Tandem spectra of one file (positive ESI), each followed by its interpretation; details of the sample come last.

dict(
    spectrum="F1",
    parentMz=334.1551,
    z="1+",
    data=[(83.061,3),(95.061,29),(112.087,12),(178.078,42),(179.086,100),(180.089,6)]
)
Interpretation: Assigned ions: 179.086 C14H11+, 112.087 C5H10N3+, 95.061 C5H7N2+. Ion C20H20N3O2+, likely [M+H]+ of C20H19N3O2; structure open. Class: Fluorenes. Estimated probability 0.99. Observed at 1.3 min. Collision energy 55.
Structure candidates for C20H19N3O2 [M+H]+, most likely first: O=C(NCCc1cnc[nH]1)OCC1c2ccccc2-c2ccccc21 0.30 | something else 0.70

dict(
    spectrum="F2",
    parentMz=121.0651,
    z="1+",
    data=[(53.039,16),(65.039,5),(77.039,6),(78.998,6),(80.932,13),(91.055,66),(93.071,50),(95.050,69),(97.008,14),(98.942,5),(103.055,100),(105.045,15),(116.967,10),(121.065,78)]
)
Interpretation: Ion formula C8H9O+; adduct and structure open. Class: Benzene and substituted derivatives. Estimated probability 0.99. Observed at 0.7 min. Collision energy 55.

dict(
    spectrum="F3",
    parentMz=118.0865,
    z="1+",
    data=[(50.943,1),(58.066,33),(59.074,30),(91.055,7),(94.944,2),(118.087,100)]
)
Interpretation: Ion formula C5H12NO2+; adduct and structure open. Class: Carboxylic acids and derivatives. Estimated probability 0.96. Observed at 0.9 min. Collision energy 55.

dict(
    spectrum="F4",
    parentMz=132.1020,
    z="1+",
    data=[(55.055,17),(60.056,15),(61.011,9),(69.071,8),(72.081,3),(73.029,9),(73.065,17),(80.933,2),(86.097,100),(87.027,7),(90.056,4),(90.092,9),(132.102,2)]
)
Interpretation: Ion C6H14NO2+, likely [M+H]+ of C6H13NO2; structure open. Class: Carboxylic acids and derivatives. Estimated probability 0.94. Observed at 1.0 min. Collision energy 55.
Structure candidates for C6H13NO2 [M+H]+, most likely first: Leucine, CC(C)CC(N)C(=O)O 0.49 | Isoleucine, CCC(C)C(N)C(=O)O 0.08 | something else 0.43

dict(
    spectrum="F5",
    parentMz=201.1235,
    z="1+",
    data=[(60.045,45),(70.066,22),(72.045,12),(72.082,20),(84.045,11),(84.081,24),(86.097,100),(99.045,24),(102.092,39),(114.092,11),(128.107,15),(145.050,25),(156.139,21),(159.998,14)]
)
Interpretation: Ion formula C9H17N2O3+; adduct and structure open. Estimated probability 1.00. Observed at 1.1 min. Collision energy 55.

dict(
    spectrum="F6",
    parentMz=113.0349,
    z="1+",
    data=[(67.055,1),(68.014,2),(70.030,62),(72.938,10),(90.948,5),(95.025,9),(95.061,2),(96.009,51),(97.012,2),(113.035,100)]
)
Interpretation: Fragments: 96.009 C4H2NO2+, 95.025 C4H3N2O+, 70.030 C3H4NO+. [M+H]+, C4H4N2O2, O=c1cc[nH]c(=O)[nH]1, Uracil [level 2]. Class: Diazines. Observed at 1.1 min. Collision energy 55.

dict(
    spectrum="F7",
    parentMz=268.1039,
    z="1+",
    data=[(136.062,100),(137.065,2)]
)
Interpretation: Best structure, with high confidence: Adenosine, Nc1ncnc2c1ncn2C1OC(CO)C(O)C1O (C10H13N5O4, [M+H]+). Class: Purine nucleosides. Estimated probability 0.92. Observed at 1.0 min. Collision energy 55.
Structure candidates for C10H13N5O4 [M+H]+, most likely first: Adenosine, Nc1ncnc2c1ncn2C1OC(CO)C(O)C1O 0.92 | something else 0.08

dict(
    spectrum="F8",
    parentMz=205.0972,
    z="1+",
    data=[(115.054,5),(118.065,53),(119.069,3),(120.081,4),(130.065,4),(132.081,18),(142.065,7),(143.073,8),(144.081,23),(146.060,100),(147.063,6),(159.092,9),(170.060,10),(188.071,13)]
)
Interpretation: Neutral formula C11H12N2O2 ([M+H]+); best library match Tryptophan, SMILES c1(CC(N)C(=O)O)c[nH]c2ccccc12. (Organoheterocyclic compounds / Indoles and derivatives). Observed at 1.0 min. Collision energy 55.

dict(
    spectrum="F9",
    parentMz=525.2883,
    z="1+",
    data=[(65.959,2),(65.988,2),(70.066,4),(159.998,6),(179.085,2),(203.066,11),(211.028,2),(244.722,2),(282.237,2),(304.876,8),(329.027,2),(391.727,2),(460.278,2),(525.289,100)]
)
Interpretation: No annotation. Observed at 1.3 min. Collision energy 55.

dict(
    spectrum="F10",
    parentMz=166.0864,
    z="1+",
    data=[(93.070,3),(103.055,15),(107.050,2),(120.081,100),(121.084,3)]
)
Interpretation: C9H11NO2, seen as [M+H]+. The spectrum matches Phenylalanine, NC(Cc1ccccc1)C(=O)O (MSI level 2). Class: Carboxylic acids and derivatives. Observed at 1.3 min. Collision energy 55.

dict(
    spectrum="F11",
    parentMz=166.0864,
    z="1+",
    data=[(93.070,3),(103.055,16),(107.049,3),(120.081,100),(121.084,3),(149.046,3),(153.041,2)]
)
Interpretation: Neutral formula C9H11NO2 ([M+H]+); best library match Phenylalanine, SMILES NC(Cc1ccccc1)C(=O)O. Belongs to Organic acids and derivatives / Carboxylic acids and derivatives. Observed at 1.0 min. Collision energy 55.

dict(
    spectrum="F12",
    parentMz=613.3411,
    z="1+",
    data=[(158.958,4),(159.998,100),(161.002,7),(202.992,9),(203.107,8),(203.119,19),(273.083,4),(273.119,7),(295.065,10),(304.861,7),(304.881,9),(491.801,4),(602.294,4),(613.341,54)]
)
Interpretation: Not annotated. Observed at 1.0 min. Collision energy 55.

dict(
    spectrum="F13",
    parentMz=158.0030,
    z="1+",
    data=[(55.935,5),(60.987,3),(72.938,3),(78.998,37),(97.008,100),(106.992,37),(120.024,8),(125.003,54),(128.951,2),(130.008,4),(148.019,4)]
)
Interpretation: No confident match or formula. Observed at 0.8 min. Collision energy 55.

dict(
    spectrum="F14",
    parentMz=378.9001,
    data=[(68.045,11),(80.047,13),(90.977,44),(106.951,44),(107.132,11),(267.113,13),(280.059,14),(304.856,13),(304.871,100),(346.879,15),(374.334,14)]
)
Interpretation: Not annotated. Observed at 0.9 min. Collision energy 55.

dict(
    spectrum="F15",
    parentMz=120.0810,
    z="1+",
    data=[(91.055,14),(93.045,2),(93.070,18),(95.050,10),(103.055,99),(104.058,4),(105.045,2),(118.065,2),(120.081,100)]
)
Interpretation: Ion formula C8H10N+; adduct and structure open. Possibly formed in the source. Estimated probability 1.00. Observed at 1.0 min. Collision energy 55.

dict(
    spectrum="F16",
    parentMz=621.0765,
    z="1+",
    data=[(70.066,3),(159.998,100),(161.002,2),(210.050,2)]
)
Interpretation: No confident match or formula. Observed at 1.1 min. Collision energy 55.

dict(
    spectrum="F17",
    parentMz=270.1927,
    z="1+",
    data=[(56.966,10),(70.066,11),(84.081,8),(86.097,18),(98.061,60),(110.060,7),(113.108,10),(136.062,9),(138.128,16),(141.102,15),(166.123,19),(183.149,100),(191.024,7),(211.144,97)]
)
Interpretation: Ion C12H24N5O2+, likely [M+H]+ of C12H23N5O2; structure open. Class: Carboxylic acids and derivatives. Estimated probability 0.96. Observed at 1.2 min. Collision energy 55.
Structure candidates for C12H23N5O2 [M+H]+, most likely first: cyclo(L-Leu-Arg), CC(C)CC1NC(=O)C(CCCNC(=N)N)NC1=O 0.44 | CCC(C)C1NC(=O)C(CCCNC(=N)N)NC1=O (in silico) 0.07 | something else 0.49

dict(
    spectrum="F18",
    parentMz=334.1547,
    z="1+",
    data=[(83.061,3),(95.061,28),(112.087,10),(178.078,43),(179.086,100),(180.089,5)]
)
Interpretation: Ion C20H20N3O2+, likely [M+H]+ of C20H19N3O2; structure open. Class: Fluorenes. Estimated probability 0.99. Observed at 1.0 min. Collision energy 55.
Structure candidates for C20H19N3O2 [M+H]+, most likely first: O=C(NCCc1cnc[nH]1)OCC1c2ccccc2-c2ccccc21 0.30 | something else 0.70

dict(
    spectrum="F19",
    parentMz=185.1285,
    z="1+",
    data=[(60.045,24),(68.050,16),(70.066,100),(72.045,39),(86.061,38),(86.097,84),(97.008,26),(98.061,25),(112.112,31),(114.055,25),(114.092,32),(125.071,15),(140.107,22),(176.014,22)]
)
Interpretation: Main product ions: 86.097 C5H12N+, 86.061 C4H8NO+, 72.045 C3H6NO+, 70.066 C4H8N+. Ion formula C9H17N2O2+; adduct and structure open. Class: Carboxylic acids and derivatives. Estimated probability 0.98. Observed at 1.1 min. Collision energy 55.
Structure candidates for C9H16N2O2 [M+H]+, most likely first: 3-methyl-6-(2-methylpropyl)piperazine-2,5-dione, CC(C)CC1NC(=O)C(C)NC1=O 0.16 | something else 0.84

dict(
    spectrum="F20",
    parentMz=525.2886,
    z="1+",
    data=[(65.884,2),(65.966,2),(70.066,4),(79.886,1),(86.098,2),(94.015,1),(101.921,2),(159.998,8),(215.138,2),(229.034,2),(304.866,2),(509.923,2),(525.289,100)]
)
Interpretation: No annotation. Observed at 1.1 min. Collision energy 55.

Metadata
Source: Bacteroides fragilis
Mass spectrometer: Thermo Q-Exactive HF
Study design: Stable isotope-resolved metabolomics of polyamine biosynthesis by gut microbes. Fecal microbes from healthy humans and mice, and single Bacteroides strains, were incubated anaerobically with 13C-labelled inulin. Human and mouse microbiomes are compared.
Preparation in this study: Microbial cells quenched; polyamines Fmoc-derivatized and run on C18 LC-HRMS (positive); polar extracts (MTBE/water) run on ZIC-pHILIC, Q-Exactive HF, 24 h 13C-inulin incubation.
Strain: ATCC 25285
Treatment: 13C-labelled inulin tracer
Time: 24 h
Material: microbial cells
Method: Fmoc-derivatization-LC-HRMS
Project: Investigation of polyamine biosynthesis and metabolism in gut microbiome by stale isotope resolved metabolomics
